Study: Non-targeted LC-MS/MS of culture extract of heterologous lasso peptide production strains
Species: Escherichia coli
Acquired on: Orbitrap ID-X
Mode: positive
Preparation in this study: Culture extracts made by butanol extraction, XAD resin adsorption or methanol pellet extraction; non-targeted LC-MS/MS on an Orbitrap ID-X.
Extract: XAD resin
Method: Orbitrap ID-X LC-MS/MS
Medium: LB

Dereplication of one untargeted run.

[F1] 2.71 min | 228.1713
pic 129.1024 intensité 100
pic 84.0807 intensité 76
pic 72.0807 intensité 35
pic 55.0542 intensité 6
The ion is C11H22N3O2+. Confidence 0.98.
Assigned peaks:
55.0542 = C4H7+ loss of C7H15N3O2
72.0807 = C4H10N+ loss of C7H12N2O2
84.0807 = C5H10N+ loss of C6H12N2O2
129.1024 = C6H13N2O+ loss of C5H9NO

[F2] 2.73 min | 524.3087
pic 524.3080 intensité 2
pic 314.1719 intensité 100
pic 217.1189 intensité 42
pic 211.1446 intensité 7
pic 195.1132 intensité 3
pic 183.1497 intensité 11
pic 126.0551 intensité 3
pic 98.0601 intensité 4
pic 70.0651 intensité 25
C25H42N5O7+; most likely C25H41N5O7 as [M+H]+. No structure assigned. Confidence 0.99.
Chance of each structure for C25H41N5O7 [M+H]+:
CCC(C)C(NC(=O)C1CCCN1)C(=O)N1CCCC1C(=O)N1CCCC1C(=O)NC(C(=O)O)C(C)O (in silico), p=16%
CC(C)CC(NC(=O)C1CCCN1)C(=O)N1CCCC1C(=O)N1CCCC1C(=O)NC(C(=O)O)C(C)O (in silico), p=8%
something else, p=76%
Assigned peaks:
70.0651 = C4H8N+
183.1497 = C10H19N2O+
211.1446 = C11H19N2O2+
217.1189 = C9H17N2O4+
314.1719 = C14H24N3O5+
524.3080 = C25H42N5O7+ (precursor)

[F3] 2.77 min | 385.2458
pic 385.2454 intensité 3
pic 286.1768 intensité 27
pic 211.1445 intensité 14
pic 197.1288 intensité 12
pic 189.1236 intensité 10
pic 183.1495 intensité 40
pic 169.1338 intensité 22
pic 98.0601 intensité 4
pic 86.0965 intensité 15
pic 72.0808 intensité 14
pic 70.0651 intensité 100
C18H33N4O5+; most likely C18H32N4O5 as [M+H]+. No structure assigned. Confidence 1.00.
Chance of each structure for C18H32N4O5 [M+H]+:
CC(C)CC(NC(=O)C1CCCN1C(=O)C(N)C(C)C)C(=O)NCC(=O)O (in silico), p=14%
CCC(C)C(NC(=O)C1CCCN1C(=O)C(N)C(C)C)C(=O)NCC(=O)O (in silico), p=5%
something else, p=81%
Assigned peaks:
70.0651 = C4H8N+
72.0808 = C4H10N+
86.0965 = C5H12N+
169.1338 = C9H17N2O+
183.1495 = C10H19N2O+
189.1236 = C8H17N2O3+ loss of C10H16N2O2
197.1288 = C10H17N2O2+ loss of C8H16N2O3
211.1445 = C11H19N2O2+ loss of C7H14N2O3
286.1768 = C13H24N3O4+ loss of C5H9NO
385.2454 = C18H33N4O5+ (precursor)

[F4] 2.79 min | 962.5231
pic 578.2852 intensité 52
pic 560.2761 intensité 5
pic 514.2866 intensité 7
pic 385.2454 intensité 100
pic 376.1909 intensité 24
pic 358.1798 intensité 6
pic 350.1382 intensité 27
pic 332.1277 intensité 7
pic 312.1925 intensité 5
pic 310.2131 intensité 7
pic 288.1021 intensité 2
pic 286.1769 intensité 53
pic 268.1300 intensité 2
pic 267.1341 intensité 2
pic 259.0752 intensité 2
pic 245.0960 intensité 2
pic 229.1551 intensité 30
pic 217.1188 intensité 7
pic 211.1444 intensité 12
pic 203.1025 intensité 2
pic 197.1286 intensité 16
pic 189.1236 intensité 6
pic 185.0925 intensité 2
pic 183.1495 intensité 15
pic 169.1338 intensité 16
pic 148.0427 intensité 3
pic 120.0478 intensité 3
Unknown.

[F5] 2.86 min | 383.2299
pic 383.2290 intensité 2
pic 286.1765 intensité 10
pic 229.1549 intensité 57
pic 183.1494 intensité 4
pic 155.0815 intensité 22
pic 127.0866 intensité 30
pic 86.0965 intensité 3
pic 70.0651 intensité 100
C18H31N4O5+; most likely C18H30N4O5 as [M+H]+. No structure assigned. Confidence 0.98.
Chance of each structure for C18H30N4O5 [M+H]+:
CC(C)CC(NC(=O)C1CCCN1C(=O)C1CCCN1C(=O)CN)C(=O)O (in silico), p=10%
CCC(C)C(NC(=O)C1CCCN1C(=O)C1CCCN1C(=O)CN)C(=O)O (in silico), p=6%
something else, p=84%
Assigned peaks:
70.0651 = C4H8N+
127.0866 = C6H11N2O+
155.0815 = C7H11N2O2+
183.1494 = C10H19N2O+
229.1549 = C11H21N2O3+ loss of C7H10N2O2
286.1765 = C13H24N3O4+ loss of C5H7NO
383.2290 = C18H31N4O5+ (precursor)

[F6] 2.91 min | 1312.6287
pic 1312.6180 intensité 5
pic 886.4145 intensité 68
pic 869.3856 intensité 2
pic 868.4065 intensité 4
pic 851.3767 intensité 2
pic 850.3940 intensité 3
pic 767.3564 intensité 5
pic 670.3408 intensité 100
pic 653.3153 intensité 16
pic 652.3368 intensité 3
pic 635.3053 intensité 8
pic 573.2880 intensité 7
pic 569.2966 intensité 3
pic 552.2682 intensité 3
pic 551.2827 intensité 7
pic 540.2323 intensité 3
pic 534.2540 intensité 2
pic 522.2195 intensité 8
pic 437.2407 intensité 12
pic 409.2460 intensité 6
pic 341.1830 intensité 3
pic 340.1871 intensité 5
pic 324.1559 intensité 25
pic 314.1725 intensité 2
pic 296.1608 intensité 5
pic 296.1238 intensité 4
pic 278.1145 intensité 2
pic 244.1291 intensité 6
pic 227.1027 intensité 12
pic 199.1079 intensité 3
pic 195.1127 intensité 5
No annotation.

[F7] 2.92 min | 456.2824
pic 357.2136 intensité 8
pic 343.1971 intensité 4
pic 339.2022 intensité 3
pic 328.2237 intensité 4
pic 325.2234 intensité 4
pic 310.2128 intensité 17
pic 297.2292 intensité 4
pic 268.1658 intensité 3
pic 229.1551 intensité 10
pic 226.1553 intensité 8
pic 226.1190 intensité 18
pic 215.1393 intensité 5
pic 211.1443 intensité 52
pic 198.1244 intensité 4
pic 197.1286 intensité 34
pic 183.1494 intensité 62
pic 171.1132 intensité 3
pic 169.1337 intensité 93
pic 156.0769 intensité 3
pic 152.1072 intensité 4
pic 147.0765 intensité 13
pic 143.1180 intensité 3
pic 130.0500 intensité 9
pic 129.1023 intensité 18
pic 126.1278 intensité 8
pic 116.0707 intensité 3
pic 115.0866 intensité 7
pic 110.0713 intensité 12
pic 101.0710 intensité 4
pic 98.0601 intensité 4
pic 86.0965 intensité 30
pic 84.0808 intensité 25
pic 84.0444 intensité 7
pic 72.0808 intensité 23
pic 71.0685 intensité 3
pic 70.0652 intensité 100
C21H38N5O6+; most likely C21H37N5O6 as [M+H]+. No structure assigned. Confidence 0.95.
Assigned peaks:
70.0652 = C4H8N+
72.0808 = C4H10N+
84.0444 = C4H6NO+
84.0808 = C5H10N+
86.0965 = C5H12N+
110.0713 = C5H8N3+
115.0866 = C5H11N2O+
126.1278 = C8H16N+
129.1023 = C6H13N2O+
130.0500 = C5H8NO3+
147.0765 = C5H11N2O3+
169.1337 = C9H17N2O+
183.1494 = C10H19N2O+
197.1286 = C10H17N2O2+
211.1443 = C11H19N2O2+
215.1393 = C10H19N2O3+
226.1190 = C10H16N3O3+
226.1553 = C11H20N3O2+
229.1551 = C11H21N2O3+
310.2128 = C16H28N3O3+ loss of C5H10N2O3
328.2237 = C16H30N3O4+ loss of C5H8N2O2
343.1971 = C15H27N4O5+ loss of C6H11NO
357.2136 = C16H29N4O5+ loss of C5H9NO

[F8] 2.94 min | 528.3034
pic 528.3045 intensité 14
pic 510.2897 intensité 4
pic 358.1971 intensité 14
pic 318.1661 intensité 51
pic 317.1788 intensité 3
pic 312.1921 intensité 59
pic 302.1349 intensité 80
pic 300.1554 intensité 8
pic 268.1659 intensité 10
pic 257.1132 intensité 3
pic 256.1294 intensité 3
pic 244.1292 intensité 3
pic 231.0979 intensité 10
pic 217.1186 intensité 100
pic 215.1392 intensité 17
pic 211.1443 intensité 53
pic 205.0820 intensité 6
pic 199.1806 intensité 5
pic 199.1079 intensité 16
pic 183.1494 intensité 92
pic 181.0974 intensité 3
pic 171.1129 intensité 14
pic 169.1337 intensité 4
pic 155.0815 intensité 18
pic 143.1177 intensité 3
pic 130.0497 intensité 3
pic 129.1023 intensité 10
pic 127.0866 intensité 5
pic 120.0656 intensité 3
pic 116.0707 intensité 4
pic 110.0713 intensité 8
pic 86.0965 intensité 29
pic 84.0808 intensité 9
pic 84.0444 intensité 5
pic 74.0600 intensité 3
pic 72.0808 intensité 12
C24H42N5O8+; most likely C24H41N5O8 as [M+H]+. No structure assigned. Confidence 0.96.
Chance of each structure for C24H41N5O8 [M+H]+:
CC(C)CC(NC(=O)C1CCCN1)C(=O)NC(C(=O)N1CCCC1C(=O)NC(C(=O)O)C(C)O)C(C)O (in silico), p=13%
CCC(C)C(NC(=O)C1CCCN1)C(=O)NC(C(=O)N1CCCC1C(=O)NC(C(=O)O)C(C)O)C(C)O (in silico), p=5%
something else, p=82%
Assigned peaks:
72.0808 = C4H10N+
84.0444 = C4H6NO+
84.0808 = C5H10N+
86.0965 = C5H12N+
110.0713 = C5H8N3+
127.0866 = C6H11N2O+
129.1023 = C6H13N2O+
155.0815 = C7H11N2O2+
171.1129 = C8H15N2O2+
183.1494 = C10H19N2O+
199.1079 = C9H15N2O3+
199.1806 = C11H23N2O+
205.0820 = C7H13N2O5+
211.1443 = C11H19N2O2+
215.1392 = C10H19N2O3+
217.1186 = C9H17N2O4+
231.0979 = C9H15N2O5+
268.1659 = C13H22N3O3+
300.1554 = C13H22N3O5+
302.1349 = C12H20N3O6+
312.1921 = C15H26N3O4+
318.1661 = C13H24N3O6+
358.1971 = C16H28N3O6+ loss of C8H14N2O2
528.3045 = C24H42N5O8+ (precursor)
